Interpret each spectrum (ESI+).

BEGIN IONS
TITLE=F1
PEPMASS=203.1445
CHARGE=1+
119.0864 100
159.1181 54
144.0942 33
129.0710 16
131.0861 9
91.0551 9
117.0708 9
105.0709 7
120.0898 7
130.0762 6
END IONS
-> Composition C14H19O+; not identified further. tR 196 s.

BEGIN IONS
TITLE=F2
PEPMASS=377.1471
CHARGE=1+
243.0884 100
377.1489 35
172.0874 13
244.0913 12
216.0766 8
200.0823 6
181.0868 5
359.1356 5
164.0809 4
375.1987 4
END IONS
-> Riboflavin, Cc1cc2nc3c(=O)[nH]c(=O)nc-3n(CC(O)C(O)C(O)CO)c2cc1C; C17H20N4O6, [M+H]+. No standard was run. Class: Pteridines and derivatives. tR 167 s.
Ranked candidates for C17H20N4O6 [M+H]+: Riboflavin, Cc1cc2nc3c(=O)[nH]c(=O)nc-3n(CC(O)C(O)C(O)CO)c2cc1C, p=0.92 | something else, p=0.08

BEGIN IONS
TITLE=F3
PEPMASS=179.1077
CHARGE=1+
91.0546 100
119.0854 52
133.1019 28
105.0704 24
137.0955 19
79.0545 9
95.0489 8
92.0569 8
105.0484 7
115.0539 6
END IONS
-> Composition C11H15O2+; not identified further. tR 182 s.

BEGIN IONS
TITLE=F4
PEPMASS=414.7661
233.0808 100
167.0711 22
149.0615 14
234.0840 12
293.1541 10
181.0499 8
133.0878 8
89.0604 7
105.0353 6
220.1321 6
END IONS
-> Unknown. tR 222 s.

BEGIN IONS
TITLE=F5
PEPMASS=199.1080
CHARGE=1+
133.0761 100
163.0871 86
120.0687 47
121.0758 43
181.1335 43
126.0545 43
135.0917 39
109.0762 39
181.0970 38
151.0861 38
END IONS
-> Ion C9H15N2O3+, likely [M+H]+ of C9H14N2O3; structure open. tR 26 s.
Ranked candidates for C9H14N2O3 [M+H]+: 2-Methyl-3-(2',3',4'-trihydroxybutyl)pyrazine, Cc1nccnc1CC(O)C(O)CO, p=0.45 | something else, p=0.55

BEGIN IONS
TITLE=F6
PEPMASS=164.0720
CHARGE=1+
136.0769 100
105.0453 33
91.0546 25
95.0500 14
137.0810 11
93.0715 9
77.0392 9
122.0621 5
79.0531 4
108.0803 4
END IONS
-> Composition C9H10NO2+; not identified further. tR 206 s.

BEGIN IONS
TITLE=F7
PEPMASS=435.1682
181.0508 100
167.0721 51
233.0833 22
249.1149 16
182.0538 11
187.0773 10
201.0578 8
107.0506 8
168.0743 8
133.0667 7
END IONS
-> No annotation. tR 198 s.

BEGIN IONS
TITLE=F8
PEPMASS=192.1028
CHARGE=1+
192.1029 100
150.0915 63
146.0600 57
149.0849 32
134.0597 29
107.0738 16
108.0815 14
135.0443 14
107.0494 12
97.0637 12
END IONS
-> Composition C11H14NO2+; not identified further. tR 149 s.

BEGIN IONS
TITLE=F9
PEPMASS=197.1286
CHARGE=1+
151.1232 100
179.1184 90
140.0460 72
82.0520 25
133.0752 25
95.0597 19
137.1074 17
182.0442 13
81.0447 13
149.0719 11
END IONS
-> Ion C10H17N2O2+, likely [M+H]+ of C10H16N2O2; structure open. tR 49 s.

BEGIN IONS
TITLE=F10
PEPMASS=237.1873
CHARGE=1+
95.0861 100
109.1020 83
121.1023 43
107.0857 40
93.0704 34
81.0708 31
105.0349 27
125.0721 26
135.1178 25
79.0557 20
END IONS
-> Composition C15H25O2+; not identified further. tR 226 s.

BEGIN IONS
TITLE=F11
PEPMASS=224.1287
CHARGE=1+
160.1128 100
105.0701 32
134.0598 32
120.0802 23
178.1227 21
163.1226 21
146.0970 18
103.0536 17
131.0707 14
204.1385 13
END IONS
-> Composition C12H18NO3+; not identified further. Class: Carboxylic acids and derivatives. tR 43 s.

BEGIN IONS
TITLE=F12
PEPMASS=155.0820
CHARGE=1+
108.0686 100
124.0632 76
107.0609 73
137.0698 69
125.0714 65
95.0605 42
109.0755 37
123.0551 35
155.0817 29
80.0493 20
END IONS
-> Composition C7H11N2O2+; not identified further. tR 26 s.

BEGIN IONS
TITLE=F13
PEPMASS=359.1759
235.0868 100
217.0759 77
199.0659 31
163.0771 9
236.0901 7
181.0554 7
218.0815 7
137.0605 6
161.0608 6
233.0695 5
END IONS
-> Unknown. tR 185 s.

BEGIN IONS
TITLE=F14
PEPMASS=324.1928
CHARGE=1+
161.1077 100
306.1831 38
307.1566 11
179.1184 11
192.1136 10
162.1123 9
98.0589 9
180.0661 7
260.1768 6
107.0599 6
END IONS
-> Best ion formula, uncertain: C16H26N3O4+. tR 161 s.

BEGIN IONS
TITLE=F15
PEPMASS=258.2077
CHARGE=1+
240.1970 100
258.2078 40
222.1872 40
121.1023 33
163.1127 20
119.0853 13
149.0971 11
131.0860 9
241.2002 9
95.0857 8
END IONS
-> Ion C14H28NO3+, likely [M+H]+ of C14H27NO3; structure open. tR 178 s.

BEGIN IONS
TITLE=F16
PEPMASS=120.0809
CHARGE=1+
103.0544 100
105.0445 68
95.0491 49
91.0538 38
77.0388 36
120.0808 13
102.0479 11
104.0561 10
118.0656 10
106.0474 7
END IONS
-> Composition C8H10N+; not identified further. May be an in-source fragment. tR 29 s.

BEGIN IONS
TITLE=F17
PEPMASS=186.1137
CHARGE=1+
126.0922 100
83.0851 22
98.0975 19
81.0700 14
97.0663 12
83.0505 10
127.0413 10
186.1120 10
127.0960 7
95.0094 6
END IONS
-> Ion C9H16NO3+, likely [M+H]+ of C9H15NO3; structure open. tR 176 s.

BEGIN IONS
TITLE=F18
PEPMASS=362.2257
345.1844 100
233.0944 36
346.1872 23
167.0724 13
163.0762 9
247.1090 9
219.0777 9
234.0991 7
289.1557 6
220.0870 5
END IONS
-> No annotation. tR 216 s.

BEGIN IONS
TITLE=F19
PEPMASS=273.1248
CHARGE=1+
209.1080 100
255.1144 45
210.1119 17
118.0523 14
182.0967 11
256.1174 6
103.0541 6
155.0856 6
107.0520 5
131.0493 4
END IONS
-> Ion C15H17N2O3+, likely [M+H]+ of C15H16N2O3; structure open. tR 161 s.

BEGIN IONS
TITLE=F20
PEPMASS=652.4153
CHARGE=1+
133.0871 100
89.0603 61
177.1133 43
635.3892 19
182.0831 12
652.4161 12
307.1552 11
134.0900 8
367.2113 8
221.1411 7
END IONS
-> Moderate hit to HO-PEG14-OH, OCCOCCOCCOCCOCCOCCOCCOCCOCCOCCOCCOCCOCCOCCO; C28H58O15 as [M+NH4]+. The formula is firmer than the structure. tR 208 s.

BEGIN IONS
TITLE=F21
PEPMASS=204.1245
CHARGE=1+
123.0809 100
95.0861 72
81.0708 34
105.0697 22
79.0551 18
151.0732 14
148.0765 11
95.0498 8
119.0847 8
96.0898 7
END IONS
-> Ion C9H18NO4+, likely [M+NH4]+ of C9H14O4; structure open. tR 160 s.

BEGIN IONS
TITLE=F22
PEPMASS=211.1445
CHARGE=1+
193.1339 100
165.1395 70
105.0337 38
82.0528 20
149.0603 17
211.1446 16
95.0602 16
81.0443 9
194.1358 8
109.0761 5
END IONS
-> Ion C11H19N2O2+, likely [M+H]+ of C11H18N2O2; structure open. tR 119 s.
Ranked candidates for C11H18N2O2 [M+H]+: 8-(1H-imidazol-5-yl)octanoic acid, O=C(O)CCCCCCCc1cnc[nH]1, p=0.44 | something else, p=0.56

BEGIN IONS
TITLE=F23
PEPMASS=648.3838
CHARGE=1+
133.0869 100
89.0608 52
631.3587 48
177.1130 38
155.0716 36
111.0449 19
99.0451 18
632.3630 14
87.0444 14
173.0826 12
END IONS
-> Ion C28H58NO15+, likely [M+NH4]+ of C28H54O15; structure open. tR 202 s.
Ranked candidates for C28H54O15 [M+NH4]+: OCCOCCOCCOCCOCCOCCOC1COC2C(OCCOCCOCCOCCOCCO)COC12 (in silico), p=0.08 | O=C(O)CCCCC(=O)OCCOCCOCCOCCOCCOCCOCCOCCOCCOCCOCCO, p=0.05 | something else, p=0.87

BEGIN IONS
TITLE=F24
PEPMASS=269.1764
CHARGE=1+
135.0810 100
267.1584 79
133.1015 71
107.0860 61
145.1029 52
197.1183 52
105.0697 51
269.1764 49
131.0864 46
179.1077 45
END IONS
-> Composition C15H25O4+; not identified further. tR 182 s.
Ranked candidates for C15H24O4 [M+H]+: Deoxydihydro-artemisinin, CC1CCC2C(C)C(O)OC3OC4(C)CCC1C32O4, p=0.06 | CC1CCC2C(C)COC3OC4(C)CCC1C32OO4, p=0.04 | something else, p=0.90

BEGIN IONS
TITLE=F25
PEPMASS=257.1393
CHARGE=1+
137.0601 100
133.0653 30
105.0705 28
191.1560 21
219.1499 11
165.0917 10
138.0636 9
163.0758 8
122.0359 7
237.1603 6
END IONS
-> Ion C13H21O5+, likely [M+H]+ of C13H20O5; structure open. tR 155 s.
Ranked candidates for C13H20O5 [M+H]+: 2-[4-(3-Hydroxypropyl)-2-methoxyphenoxy]-1,3-propanediol, COc1cc(CCCO)ccc1OC(CO)CO, p=0.50 | something else, p=0.50

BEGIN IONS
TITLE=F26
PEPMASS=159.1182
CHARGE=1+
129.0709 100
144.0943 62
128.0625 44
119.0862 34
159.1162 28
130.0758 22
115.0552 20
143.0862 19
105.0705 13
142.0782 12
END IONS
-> Composition C12H15+; not identified further. tR 196 s.

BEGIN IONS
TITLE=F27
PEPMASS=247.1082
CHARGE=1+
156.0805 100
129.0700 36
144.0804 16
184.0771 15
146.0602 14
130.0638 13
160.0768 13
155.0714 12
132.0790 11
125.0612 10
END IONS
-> Ion C13H15N2O3+, likely [M+H]+ of C13H14N2O3; structure open. tR 85 s.
Ranked candidates for C13H14N2O3 [M+H]+: O=C(O)C1Cc2c([nH]c3ccccc23)C(CO)N1, p=0.38 | 3-(2-acetyl-1H-indol-3-yl)-2-aminopropanoic acid, CC(=O)c1[nH]c2ccccc2c1CC(N)C(=O)O, p=0.04 | 3-(3-acetylindol-3-yl)-2-aminopropanoic acid, CC(=O)C1(CC(N)C(=O)O)C=Nc2ccccc21, p=0.03 | something else, p=0.55

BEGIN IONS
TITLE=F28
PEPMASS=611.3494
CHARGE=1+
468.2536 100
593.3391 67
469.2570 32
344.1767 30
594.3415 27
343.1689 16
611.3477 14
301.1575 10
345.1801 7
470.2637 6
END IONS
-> Ion C33H47N4O7+, likely [M+H]+ of C33H46N4O7; structure open. Class: Tetrapyrroles and derivatives. tR 237 s.
Ranked candidates for C33H46N4O7 [M+H]+: CCC1C(C=C2NC(Cc3[nH]c(CC4NC(=O)C(C(C)O)=C4C)c(C)c3CCC(=O)O)=C(CCC(=O)O)C2C)NC(=O)C1C, p=0.06 | CC=C1C(O)NC(Cc2[nH]c(C=c3[nH]c(=C(O)C4NC(=O)C(C)C4CC)c(C)c3CCC(=O)O)c(CCC(=O)O)c2C)C1C, p=0.06 | something else, p=0.88

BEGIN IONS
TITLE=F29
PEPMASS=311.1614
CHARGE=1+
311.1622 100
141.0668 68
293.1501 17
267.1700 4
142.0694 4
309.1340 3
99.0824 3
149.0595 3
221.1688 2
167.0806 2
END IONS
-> C15H23N2O5+ fits the precursor and fragments; [M+H]+ of C15H22N2O5. Structure not assigned. tR 176 s.

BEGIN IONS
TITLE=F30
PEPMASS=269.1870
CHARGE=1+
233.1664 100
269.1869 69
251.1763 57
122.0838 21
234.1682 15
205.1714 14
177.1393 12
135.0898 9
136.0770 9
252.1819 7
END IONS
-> Best ion formula, uncertain: C14H25N2O3+. tR 165 s.

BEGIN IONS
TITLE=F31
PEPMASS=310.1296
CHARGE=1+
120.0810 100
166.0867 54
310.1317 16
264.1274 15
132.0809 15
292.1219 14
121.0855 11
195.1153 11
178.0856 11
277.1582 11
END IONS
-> Best ion formula, uncertain: C15H20NO6+. tR 33 s.

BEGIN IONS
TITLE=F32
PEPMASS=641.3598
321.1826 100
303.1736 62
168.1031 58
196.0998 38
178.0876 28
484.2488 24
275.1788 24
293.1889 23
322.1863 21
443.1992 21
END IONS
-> No confident match or formula. tR 237 s.

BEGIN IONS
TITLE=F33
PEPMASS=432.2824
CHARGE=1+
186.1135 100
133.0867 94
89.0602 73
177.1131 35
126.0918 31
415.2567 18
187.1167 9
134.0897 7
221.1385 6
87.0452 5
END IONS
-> Composition C18H42NO10+; not identified further. tR 177 s.

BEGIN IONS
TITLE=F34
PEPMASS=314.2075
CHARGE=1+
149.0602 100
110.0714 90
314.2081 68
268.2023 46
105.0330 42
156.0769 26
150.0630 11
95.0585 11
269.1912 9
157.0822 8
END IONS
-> Best ion formula, uncertain: C15H28N3O4+. tR 67 s.

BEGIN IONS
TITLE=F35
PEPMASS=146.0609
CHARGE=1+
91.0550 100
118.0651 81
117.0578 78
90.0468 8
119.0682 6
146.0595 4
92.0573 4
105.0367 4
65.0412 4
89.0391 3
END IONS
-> Composition C9H8NO+; not identified further. tR 193 s.

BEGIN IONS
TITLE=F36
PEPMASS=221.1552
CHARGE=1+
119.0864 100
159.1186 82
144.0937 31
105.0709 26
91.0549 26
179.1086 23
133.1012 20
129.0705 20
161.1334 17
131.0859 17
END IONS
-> Composition C14H21O2+; not identified further. tR 195 s.

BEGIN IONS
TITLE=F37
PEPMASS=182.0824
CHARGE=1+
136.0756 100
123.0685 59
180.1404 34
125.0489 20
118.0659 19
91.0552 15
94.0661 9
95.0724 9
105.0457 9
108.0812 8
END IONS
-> Composition C9H12NO3+; not identified further. tR 189 s.

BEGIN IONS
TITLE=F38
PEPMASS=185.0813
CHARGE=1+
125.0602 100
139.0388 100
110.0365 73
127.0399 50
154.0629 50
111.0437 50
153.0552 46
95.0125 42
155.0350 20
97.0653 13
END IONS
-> Composition C9H13O4+; not identified further. tR 130 s.

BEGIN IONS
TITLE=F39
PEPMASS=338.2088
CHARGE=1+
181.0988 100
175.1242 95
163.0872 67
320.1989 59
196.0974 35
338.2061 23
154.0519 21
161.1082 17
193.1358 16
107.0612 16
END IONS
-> Best ion formula, uncertain: C17H28N3O4+. tR 190 s.

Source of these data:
Sample origin: Homo sapiens
Mass spectrometer: impact
Study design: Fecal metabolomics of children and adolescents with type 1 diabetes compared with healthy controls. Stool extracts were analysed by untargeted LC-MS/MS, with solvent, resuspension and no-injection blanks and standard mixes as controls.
Extract: methanol-water (1:1)
Clinical group: healthy
Method: C18 reverse phase, positive ESI, Bruker Maxis Impact
Material: feces
Study: SEED Grants - - Fecal
